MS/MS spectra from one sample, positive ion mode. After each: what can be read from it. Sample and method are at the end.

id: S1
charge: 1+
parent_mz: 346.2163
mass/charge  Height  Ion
314.1758  4
311.1804  8  C24H23+ loss of H2O + NH3
263.0016  4
233.1339  15
219.1169  7  C17H15+
207.1167  100  C16H15+
181.1013  11  C14H13+
167.0854  7  C13H11+
131.0855  87  C10H11+
129.0699  30  C10H9+
128.9532  4
117.0697  13  C9H9+
105.0698  6  C8H9+
91.0539  20  C7H7+
//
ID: Best ion formula, uncertain: C24H28NO+. Estimated probability 0.82. RT 969 s.

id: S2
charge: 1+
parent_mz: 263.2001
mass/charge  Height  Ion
263.2005  100  precursor
245.2263  7
245.1911  6
193.1224  10  C12H17O2+ loss of C5H10
189.1275  6  C13H17O+ loss of C4H10O
179.1065  11  C11H15O2+ loss of C6H12
175.1115  7  C12H15O+ loss of C5H12O
165.0915  3  C10H13O2+ loss of C7H14
163.1117  9  C11H15O+
151.0751  12  C9H11O2+
149.0961  6  C10H13O+
135.0803  12  C9H11O+
123.1170  7  C9H15+
123.0807  3  C8H11O+
//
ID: Ion formula C17H27O2+; adduct and structure open. Estimated probability 0.99. RT 1036 s.

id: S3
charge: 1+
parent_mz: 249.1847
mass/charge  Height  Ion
249.1848  100  precursor
231.1745  3  C16H23O+ loss of H2O
193.1226  1  C12H17O2+ loss of C4H8
179.1068  3  C11H15O2+ loss of C5H10
175.1118  11  C12H15O+ loss of C4H10O
165.0911  14  C10H13O2+ loss of C6H12
161.0961  9  C11H13O+ loss of C5H12O
151.0754  9  C9H11O2+ loss of C7H14
149.0960  2  C10H13O+
147.0805  8  C10H11O+
137.0597  2  C8H9O2+
135.0804  7  C9H11O+
133.0652  1  C9H9O+
109.1011  3  C8H13+
//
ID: C16H25O2+; most likely C16H24O2 as [M+H]+. No structure assigned. Class: Organooxygen compounds. Estimated probability 0.96. RT 1065 s.

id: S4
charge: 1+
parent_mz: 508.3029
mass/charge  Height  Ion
367.2841  100  C22H39O4+
359.1837  5  C14H32O8P+
308.2956  5  C20H38NO+
265.2535  5  C18H33O+
184.0728  3
155.0106  18  C3H8O5P+
135.1169  5  C10H15+
123.1159  3
121.1014  4  C9H13+
111.1171  3
109.1005  3
104.1069  3
97.1008  4
95.0853  7  C7H11+
//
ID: Ion formula C24H47NO8P+; adduct and structure open. Class: Glycerophospholipids. Estimated probability 1.00. RT 1220 s.

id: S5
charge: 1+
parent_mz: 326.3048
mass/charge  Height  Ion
326.3048  100  precursor
298.3101  50  C19H40NO+ loss of CO
284.2945  22  C18H38NO+ loss of C2H2O
164.9204  2
//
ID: Ion formula C20H40NO2+; adduct and structure open. Estimated probability 1.00. RT 1085 s.

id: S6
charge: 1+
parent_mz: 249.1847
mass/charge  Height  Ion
249.1848  100  precursor
231.1743  9  C16H23O+ loss of H2O
193.1223  3  C12H17O2+ loss of C4H8
179.1066  14  C11H15O2+ loss of C5H10
177.1275  2  C12H17O+ loss of C4H8O
175.1118  8  C12H15O+ loss of C4H10O
165.0910  22  C10H13O2+ loss of C6H12
163.1118  2  C11H15O+ loss of C5H10O
161.0960  9  C11H13O+ loss of C5H12O
151.0754  25  C9H11O2+ loss of C7H14
149.0962  12  C10H13O+
147.0806  4  C10H11O+
135.0804  10  C9H11O+
109.1010  5  C8H13+
//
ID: C16H25O2+; most likely C16H24O2 as [M+H]+. No structure assigned. Estimated probability 0.95. RT 1005 s.

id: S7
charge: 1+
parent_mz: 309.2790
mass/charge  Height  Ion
309.2783  100  precursor
291.2669  29  C20H35O+ loss of H2O
251.2379  18  C17H31O+ loss of C3H6O
231.1169  35
205.1015  28
177.1636  18  C13H21+
151.1483  24  C11H19+
149.1327  21  C11H17+
149.0603  16
137.1330  20  C10H17+
123.1163  25  C9H15+
109.1010  62  C8H13+
97.1012  18  C7H13+
95.0851  28  C7H11+
//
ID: Ion formula C20H37O2+; adduct and structure open. Estimated probability 1.00. RT 1090 s.

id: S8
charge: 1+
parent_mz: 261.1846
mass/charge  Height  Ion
261.1849  100  precursor
243.1745  9  C17H23O+ loss of H2O
205.1222  4  C13H17O2+ loss of C4H8
203.1429  3  C14H19O+ loss of C3H6O
201.1277  2  C14H17O+ loss of C3H8O
191.1067  13  C12H15O2+ loss of C5H10
189.1281  3  C13H17O+ loss of C4H8O
187.1119  3  C13H15O+ loss of C4H10O
177.0910  7  C11H13O2+ loss of C6H12
175.1114  2  C12H15O+ loss of C5H10O
173.0962  3  C12H13O+ loss of C5H12O
149.0963  2  C10H13O+
149.0598  29  C9H9O2+
135.0805  6  C9H11O+
//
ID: C17H25O2+; most likely C17H24O2 as [M+H]+. No structure assigned. Estimated probability 0.84. RT 1022 s.

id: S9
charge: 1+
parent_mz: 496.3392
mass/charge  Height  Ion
496.3398  50  precursor
478.3290  13  C24H49NO6P+ loss of H2O
258.1092  4
184.0733  100  C5H15NO4P+
104.1067  44  C5H14NO+
//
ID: lysophosphatidylcholine; LPC 16:0; C24H50NO7P; [M+H]+. Branching and the place of the chain on the backbone are not determined. RT 1237 s.

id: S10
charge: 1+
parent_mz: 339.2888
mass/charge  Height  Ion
339.2892  100  precursor
321.2787  22  C21H37O2+ loss of H2O
283.1461  17
265.2524  5  C18H33O+ loss of C3H6O2
217.1223  15
151.1481  6  C11H19+
149.1326  5  C11H17+
149.0599  4
135.1170  5  C10H15+
123.1168  5  C9H15+
121.1012  5  C9H13+
109.1010  9  C8H13+
97.1009  5  C7H13+
95.0852  7  C7H11+
//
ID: Ion formula C21H39O3+; adduct and structure open. Estimated probability 0.99. RT 960 s.

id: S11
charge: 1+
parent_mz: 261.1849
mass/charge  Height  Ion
261.1847  100  precursor
243.1743  12  C17H23O+ loss of H2O
205.1226  10  C13H17O2+ loss of C4H8
203.1436  5  C14H19O+ loss of C3H6O
191.1067  24  C12H15O2+ loss of C5H10
187.1118  5  C13H15O+ loss of C4H10O
177.0910  22  C11H13O2+ loss of C6H12
175.1123  4  C12H15O+ loss of C5H10O
163.1117  3  C11H15O+ loss of C6H10O
151.0754  9  C9H11O2+
149.0968  3  C10H13O+
149.0598  49  C9H9O2+
135.0803  9  C9H11O+
97.1011  3  C7H13+
//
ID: C17H25O2+; most likely C17H24O2 as [M+H]+. No structure assigned. Estimated probability 0.84. RT 1088 s.

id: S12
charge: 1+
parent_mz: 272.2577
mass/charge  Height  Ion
272.2584  100  precursor
255.2318  67  C16H31O2+ loss of NH3
254.2478  29  C16H32NO+ loss of H2O
244.2630  18  C15H34NO+ loss of CO
216.1481  3
211.2056  11  C14H27O+ loss of C2H7NO
202.1302  4
156.1743  7  C10H22N+
137.1313  3
136.0838  3
135.0797  4
123.1170  4  C9H15+
109.1011  8  C8H13+
95.0852  9  C7H11+
//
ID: C16H34NO2+; most likely C16H33NO2 as [M+H]+. No structure assigned. Class: Organonitrogen compounds. Estimated probability 0.97. RT 1040 s.
Candidates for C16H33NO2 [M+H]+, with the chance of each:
  Myristoyl Ethanolamide, CCCCCCCCCCCCCC(=O)NCCO: 0.17
  not listed: 0.83

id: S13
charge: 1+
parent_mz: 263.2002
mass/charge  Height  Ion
263.2007  100  precursor
245.1901  4  C17H25O+ loss of H2O
189.1277  3  C13H17O+ loss of C4H10O
179.1068  4  C11H15O2+ loss of C6H12
175.1119  10  C12H15O+ loss of C5H12O
165.0913  10  C10H13O2+ loss of C7H14
163.1120  1  C11H15O+
161.0963  3  C11H13O+
151.0755  9  C9H11O2+
149.0963  6  C10H13O+
147.0807  3  C10H11O+
135.0806  7  C9H11O+
123.1170  3  C9H15+
97.1010  3  C7H13+
//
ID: Ion formula C17H27O2+; adduct and structure open. Estimated probability 0.99. RT 1181 s.

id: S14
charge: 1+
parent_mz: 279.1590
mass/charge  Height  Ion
261.2210  80
261.2074  67
243.2119  34
233.2250  18
223.1718  19
221.1873  20
195.1388  26  C12H19O2+ loss of C4H4O2
149.0233  100  C8H5O3+
137.1324  23  C10H17+
123.1163  23  C9H15+
123.0798  20  C8H11O+
121.1010  19  C9H13+
109.1011  35  C8H13+
95.0851  22  C7H11+
//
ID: Ion formula C16H23O4+; adduct and structure open. Class: Benzene and substituted derivatives. Estimated probability 0.92. RT 977 s.

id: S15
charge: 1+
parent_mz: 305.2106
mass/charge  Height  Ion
305.2102  95  precursor
287.2384  21
287.2001  40  C19H27O2+ loss of H2O
183.1380  62  C11H19O2+
179.0699  20  C10H11O3+
165.1275  26  C11H17O+
164.9202  20
149.0599  52  C9H9O2+
137.1322  23  C10H17+
127.0753  25  C7H11O2+
123.1168  100  C9H15+
121.1008  16  C9H13+
113.0596  30  C6H9O2+
109.1013  24  C8H13+
//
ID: Ion formula C19H29O3+; adduct and structure open. Estimated probability 0.98. RT 991 s.

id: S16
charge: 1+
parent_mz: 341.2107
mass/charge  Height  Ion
341.2121  18  precursor
234.9178  3
219.1381  31  C14H19O2+
201.1265  8  C14H17O+
179.1057  4  C11H15O2+
175.1119  6  C12H15O+
173.0962  4
163.1118  100  C11H15O+
151.0753  27  C9H11O2+
149.0962  5  C10H13O+
149.0594  5  C9H9O2+
135.0804  53  C9H11O+
128.9535  16
107.0489  8  C7H7O+
//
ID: Ion formula C22H29O3+; adduct and structure open. Estimated probability 1.00. RT 1033 s.

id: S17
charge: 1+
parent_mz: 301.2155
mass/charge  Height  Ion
301.2162  100  precursor
217.1224  76  C14H17O2+ loss of C6H12
216.1143  4
189.0910  21  C12H13O2+
188.0833  7
149.0599  3
135.0803  2
//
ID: Ion formula C20H29O2+; adduct and structure open. Estimated probability 1.00. RT 1138 s.

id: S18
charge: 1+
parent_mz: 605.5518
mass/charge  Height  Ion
605.5511  100  precursor
520.3235  8
341.0923  11
265.2511  19
264.0643  9
149.1322  11  C11H17+
135.1172  21  C10H15+
123.1175  8  C9H15+
121.1009  19  C9H13+
111.1165  13  C8H15+
109.1011  34  C8H13+
97.1009  18  C7H13+
95.0853  49  C7H11+
93.0697  9  C7H9+
//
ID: C39H73O4+; most likely C39H74O5 as [M+H-H2O]+. No structure assigned. Class: Glycerolipids. Estimated probability 0.95. RT 1076 s.

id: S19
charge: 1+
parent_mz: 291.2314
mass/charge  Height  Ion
291.2306  100  precursor
273.2582  5
273.2218  2  C19H29O+ loss of H2O
241.2750  2
235.1691  19  C15H23O2+ loss of C4H8
233.1536  5  C15H21O2+ loss of C4H10
209.1504  4
179.1066  48  C11H15O2+
177.1649  2
151.1506  2
135.0800  2  C9H11O+
128.9530  4
123.1167  3  C9H15+
109.1010  5  C8H13+
//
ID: Ion formula C19H31O2+; adduct and structure open. Estimated probability 0.99. RT 1195 s.

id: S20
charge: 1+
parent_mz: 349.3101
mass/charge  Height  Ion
349.3096  100  precursor
191.1795  4  C14H23+
165.1639  7  C12H21+
151.1480  12  C11H19+
149.1320  5  C11H17+
137.1326  11  C10H17+
125.0961  8  C8H13O+
123.1167  15  C9H15+
123.0802  8  C8H11O+
111.1168  10  C8H15+
109.1011  20  C8H13+
97.1009  5  C7H13+
97.0644  10  C6H9O+
95.0852  8  C7H11+
//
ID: Ion formula C23H41O2+; adduct and structure open. Estimated probability 0.97. RT 1059 s.

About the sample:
Organism: Homo sapiens
Mass spectrometer: LTQ Orbitrap Velos
Sample metadata: method: lipidomics, positive mode; treatment: MERS-CoV delta16 mutant infection; time: 0 hours; material: Calu-3 2B4 cells
Study: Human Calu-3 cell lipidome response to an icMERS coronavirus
